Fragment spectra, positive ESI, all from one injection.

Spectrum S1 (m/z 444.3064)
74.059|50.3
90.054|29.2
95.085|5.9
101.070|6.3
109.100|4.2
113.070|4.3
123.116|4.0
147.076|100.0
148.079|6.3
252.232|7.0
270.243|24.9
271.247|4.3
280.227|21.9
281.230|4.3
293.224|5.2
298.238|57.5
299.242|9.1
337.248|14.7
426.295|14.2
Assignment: Main product ions: 298.238 C17H32NO3+, 270.243 C16H32NO2+, 147.076 C5H11N2O3+, 90.054 C3H8NO2+. Likely formula C22H41N3O6 ([M+H]+, ion C22H42N3O6+). Likely class: Carboxylic acids and derivatives. Estimated probability 0.99. Observed at 622 s.

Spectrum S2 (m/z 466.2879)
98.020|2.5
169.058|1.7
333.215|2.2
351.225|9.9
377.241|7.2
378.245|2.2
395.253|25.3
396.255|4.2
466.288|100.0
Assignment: Assigned ions: 169.058 C5H10N2NaO3+, 98.020 C2H5NNaO2+. Likely formula C22H41N3O6 ([M+Na]+, ion C22H41N3NaO6+). Estimated probability 0.95. Observed at 628 s.

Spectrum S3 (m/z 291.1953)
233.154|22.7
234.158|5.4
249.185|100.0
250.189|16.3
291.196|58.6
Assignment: Fragment formulas: 249.185 C16H25O2+, 233.154 C15H21O2+. Ion formula C18H27O3+; adduct and structure open. Estimated probability 1.00. Observed at 661 s.
Possible structures (probability): COC(=O)CC(O)c1cc(C(C)(C)C)c(O)c(C(C)(C)C)c1 as [M+H-H2O]+ (8%); 1-(3,5-ditert-butyl-4-hydroxyphenyl)butane-1,3-dione, CC(=O)CC(=O)c1cc(C(C)(C)C)c(O)c(C(C)(C)C)c1 as [M+H]+ (5%); other (87%)

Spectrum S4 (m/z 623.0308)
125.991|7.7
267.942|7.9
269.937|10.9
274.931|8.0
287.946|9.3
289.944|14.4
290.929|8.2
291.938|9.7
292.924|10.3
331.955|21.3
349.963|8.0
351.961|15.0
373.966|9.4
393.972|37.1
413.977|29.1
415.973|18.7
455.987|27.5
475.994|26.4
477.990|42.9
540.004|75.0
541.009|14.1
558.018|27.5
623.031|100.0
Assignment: Not annotated. Observed at 701 s.

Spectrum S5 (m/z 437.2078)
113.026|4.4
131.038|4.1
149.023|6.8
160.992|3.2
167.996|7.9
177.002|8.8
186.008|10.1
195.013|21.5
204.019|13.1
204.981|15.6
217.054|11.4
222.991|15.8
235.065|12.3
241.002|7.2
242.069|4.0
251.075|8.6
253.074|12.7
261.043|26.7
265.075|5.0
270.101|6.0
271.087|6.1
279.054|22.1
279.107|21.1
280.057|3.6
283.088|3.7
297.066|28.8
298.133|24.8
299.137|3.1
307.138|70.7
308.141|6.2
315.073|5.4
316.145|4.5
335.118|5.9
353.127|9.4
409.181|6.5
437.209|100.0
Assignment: No confident match or formula. Observed at 749 s.

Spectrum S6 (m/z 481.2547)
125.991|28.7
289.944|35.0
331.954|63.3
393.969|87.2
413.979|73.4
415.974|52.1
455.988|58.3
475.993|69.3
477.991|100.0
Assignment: Unassigned. Observed at 1000 s.

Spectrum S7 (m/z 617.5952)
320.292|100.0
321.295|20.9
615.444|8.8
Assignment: Ion formula C38H78N2NaO2+; adduct and structure open. Estimated probability 0.94. Observed at 1045 s.

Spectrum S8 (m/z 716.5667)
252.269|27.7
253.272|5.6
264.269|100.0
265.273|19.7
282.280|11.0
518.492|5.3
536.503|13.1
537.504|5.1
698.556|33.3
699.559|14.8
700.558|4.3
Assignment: Assigned ions: 698.556 C40H76NO8+, 264.269 C18H34N+. Likely formula C40H77NO9 ([M+H]+, ion C40H78NO9+). Likely class: Sphingolipids. Estimated probability 0.97. Observed at 1121 s.

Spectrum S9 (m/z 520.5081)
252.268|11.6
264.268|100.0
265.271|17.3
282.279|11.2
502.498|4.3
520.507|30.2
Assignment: Main product ions: 502.498 C34H64NO+, 282.279 C18H36NO+, 264.268 C18H34N+, 252.268 C17H34N+. Ion formula C34H66NO2+; adduct and structure open. Estimated probability 1.00. Observed at 1265 s.

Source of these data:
Organism: Burkholderia cenocepacia
Acquired on: impact II
Preparation in this study: Cultures extracted with ethyl acetate or C18 SPE; extracts analysed by UPLC-HRMS/MS on a Bruker impact II in positive mode.
Run details: method: positive mode, impact II; medium: synthetic CF sputum medium (SCFM2); strain: J2315; genotype: wild type
Data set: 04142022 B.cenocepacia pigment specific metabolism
